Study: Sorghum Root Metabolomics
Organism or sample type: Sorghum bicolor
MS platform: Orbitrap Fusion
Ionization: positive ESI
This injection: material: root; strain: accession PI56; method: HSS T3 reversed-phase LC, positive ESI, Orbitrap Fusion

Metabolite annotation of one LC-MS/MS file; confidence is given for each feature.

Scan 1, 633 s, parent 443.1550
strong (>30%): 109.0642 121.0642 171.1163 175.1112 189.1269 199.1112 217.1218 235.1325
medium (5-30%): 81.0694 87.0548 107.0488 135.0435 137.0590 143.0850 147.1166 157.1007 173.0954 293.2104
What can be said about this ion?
Best formula C20H26O11 as [M+H]+; not identified further.

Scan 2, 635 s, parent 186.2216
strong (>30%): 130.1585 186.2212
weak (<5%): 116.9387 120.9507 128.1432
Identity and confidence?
Ion formula C12H28N+; adduct and structure open. Likely class: Organonitrogen compounds. Estimated probability 1.00.

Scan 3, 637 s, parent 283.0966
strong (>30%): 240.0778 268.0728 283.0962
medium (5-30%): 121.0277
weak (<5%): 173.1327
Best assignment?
Likely formula C17H14O4 ([M+H]+, ion C17H15O4+). Likely class: Flavonoids. Estimated probability 0.97.

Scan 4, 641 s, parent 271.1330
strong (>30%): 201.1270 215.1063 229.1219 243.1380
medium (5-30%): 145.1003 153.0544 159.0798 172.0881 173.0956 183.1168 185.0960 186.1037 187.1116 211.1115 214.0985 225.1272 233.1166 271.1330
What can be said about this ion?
Ion formula C17H19O3+; adduct and structure open. Estimated probability 0.99.

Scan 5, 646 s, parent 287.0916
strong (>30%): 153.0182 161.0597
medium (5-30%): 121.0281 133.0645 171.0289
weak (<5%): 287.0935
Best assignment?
Ion formula C16H15O5+; adduct and structure open. Likely class: Flavonoids. Estimated probability 1.00.

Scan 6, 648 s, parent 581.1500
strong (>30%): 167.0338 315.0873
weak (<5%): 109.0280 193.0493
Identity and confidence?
Ion formula C26H29O15+; adduct and structure open. Estimated probability 0.96.

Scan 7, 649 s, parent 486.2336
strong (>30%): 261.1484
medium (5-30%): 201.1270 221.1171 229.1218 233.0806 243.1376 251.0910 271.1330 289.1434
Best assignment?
Likely formula C23H32O10 ([M+NH4]+, ion C23H36NO10+). Estimated probability 0.91.

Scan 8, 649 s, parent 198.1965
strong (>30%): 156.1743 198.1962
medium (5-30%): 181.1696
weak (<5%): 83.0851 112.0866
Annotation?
Likely formula C11H23N3 ([M+H]+, ion C11H24N3+). Estimated probability 0.91.

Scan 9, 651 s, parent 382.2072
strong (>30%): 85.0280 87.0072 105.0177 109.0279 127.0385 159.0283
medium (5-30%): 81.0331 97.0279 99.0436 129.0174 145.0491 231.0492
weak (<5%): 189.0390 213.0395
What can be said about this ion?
Likely formula C16H28O9 ([M+NH4]+, ion C16H32NO9+). Likely class: Fatty Acyls. Estimated probability 1.00.

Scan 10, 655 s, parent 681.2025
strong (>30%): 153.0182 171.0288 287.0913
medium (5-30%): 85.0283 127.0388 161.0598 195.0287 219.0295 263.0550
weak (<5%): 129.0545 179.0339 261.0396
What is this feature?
Ion formula C31H37O17+; adduct and structure open. Likely class: Flavonoids. Estimated probability 0.99.

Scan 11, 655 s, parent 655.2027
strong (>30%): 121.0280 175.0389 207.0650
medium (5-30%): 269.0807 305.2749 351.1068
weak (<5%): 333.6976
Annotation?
Ion formula C33H35O14+; adduct and structure open. Estimated probability 0.94.

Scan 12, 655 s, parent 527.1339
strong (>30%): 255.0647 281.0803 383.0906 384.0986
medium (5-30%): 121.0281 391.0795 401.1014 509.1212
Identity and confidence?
Ion formula probably C30H23O9+. Estimated probability 0.80.

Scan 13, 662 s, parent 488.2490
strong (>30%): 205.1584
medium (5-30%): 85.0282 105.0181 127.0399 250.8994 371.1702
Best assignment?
Likely formula C23H34O10 ([M+NH4]+, ion C23H38NO10+). Estimated probability 0.97.

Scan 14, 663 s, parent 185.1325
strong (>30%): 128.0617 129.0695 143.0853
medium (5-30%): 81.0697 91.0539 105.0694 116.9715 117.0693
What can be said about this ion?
Ion formula C14H17+; adduct and structure open. Estimated probability 1.00.

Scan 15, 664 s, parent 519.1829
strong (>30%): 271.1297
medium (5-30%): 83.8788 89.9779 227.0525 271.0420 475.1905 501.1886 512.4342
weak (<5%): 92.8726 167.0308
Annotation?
Likely formula C24H32O11 ([M+Na]+, ion C24H32NaO11+). Estimated probability 0.97.

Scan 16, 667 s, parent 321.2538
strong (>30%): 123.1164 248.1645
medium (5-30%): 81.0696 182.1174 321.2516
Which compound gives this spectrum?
Likely formula C19H32N2O2 ([M+H]+, ion C19H33N2O2+). Estimated probability 0.99.

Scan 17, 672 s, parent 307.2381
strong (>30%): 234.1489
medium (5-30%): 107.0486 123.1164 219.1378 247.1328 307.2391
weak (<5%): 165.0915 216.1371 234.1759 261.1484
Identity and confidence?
Ion formula C18H31N2O2+; adduct and structure open. Estimated probability 0.99.
Structure candidates for C18H30N2O2 [M+H]+, most likely first: 0.23 CC1CCC2C(=O)N(C3CC(C)(C)NC(C)(C)C3)C(=O)C2C1; 0.06 CC1CCCc2c1c(O)n(C1CC(C)(C)NC(C)(C)C1)c2O; 0.71 not listed

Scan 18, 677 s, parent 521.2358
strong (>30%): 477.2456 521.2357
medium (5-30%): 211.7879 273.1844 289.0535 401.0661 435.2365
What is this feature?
Likely formula C25H38O10 ([M+Na]+, ion C25H38NaO10+). Estimated probability 0.98.

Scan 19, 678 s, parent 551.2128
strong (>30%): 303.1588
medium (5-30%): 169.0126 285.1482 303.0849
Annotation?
Ion formula C27H35O12+; adduct and structure open. Estimated probability 0.96.

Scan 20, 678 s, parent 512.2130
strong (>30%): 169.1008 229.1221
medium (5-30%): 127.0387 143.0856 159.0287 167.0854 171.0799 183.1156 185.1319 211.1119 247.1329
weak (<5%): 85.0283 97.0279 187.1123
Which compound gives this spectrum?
Likely formula C24H30O11 ([M+NH4]+, ion C24H34NO11+). Estimated probability 0.98.

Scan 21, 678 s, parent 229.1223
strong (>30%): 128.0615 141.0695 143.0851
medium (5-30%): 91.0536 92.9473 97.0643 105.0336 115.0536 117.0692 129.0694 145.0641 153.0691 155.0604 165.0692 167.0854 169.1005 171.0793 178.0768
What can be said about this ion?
Ion formula C15H17O2+; adduct and structure open. Estimated probability 1.00.

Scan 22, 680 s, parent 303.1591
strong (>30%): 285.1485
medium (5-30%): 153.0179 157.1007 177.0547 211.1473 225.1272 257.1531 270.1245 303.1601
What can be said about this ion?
Ion formula C18H23O4+; adduct and structure open. Estimated probability 1.00.

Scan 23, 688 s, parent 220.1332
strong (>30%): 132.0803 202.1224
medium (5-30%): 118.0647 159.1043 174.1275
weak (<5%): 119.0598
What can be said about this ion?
Likely formula C13H17NO2 ([M+H]+, ion C13H18NO2+). Estimated probability 0.99.

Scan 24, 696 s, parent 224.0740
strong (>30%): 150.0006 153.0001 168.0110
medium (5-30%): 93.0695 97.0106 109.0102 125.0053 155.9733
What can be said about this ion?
Likely formula C11H13NO2S ([M+H]+, ion C11H14NO2S+). Likely class: Benzothiazoles. Estimated probability 0.72.
Structure candidates for C11H13NO2S [M+H]+, most likely first: 0.13 2-butyl-1-oxo-1,2-benzothiazol-3-one, CCCCN1C(=O)c2ccccc2S1=O; 0.05 2-tert-butyl-1-oxo-1,2-benzothiazol-3-one, CC(C)(C)N1C(=O)c2ccccc2S1=O; 0.82 not listed

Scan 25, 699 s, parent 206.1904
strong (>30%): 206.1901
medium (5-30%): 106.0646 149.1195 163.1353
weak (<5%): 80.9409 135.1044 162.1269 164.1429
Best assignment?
Likely formula C14H23N ([M+H]+, ion C14H24N+). Estimated probability 0.99.

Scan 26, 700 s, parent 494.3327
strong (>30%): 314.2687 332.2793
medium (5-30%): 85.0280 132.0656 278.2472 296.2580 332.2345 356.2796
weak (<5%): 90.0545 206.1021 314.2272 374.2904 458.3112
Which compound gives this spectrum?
Likely formula C24H47NO9 ([M+H]+, ion C24H48NO9+). Likely class: Fatty Acyls. Estimated probability 0.95.

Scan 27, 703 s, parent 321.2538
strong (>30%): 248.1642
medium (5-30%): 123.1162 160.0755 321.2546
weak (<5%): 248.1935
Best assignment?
Likely formula C19H32N2O2 ([M+H]+, ion C19H33N2O2+). Estimated probability 0.82.

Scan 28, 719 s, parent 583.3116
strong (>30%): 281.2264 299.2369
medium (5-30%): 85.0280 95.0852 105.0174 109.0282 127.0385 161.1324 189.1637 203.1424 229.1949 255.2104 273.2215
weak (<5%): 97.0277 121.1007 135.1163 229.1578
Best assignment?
Likely formula C30H46O11 ([M+H]+, ion C30H47O11+). Likely class: Steroids and steroid derivatives. Estimated probability 0.96.

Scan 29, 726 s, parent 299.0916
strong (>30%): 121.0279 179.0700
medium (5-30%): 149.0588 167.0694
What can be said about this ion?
Ion formula C17H15O5+; adduct and structure open. Estimated probability 0.99.
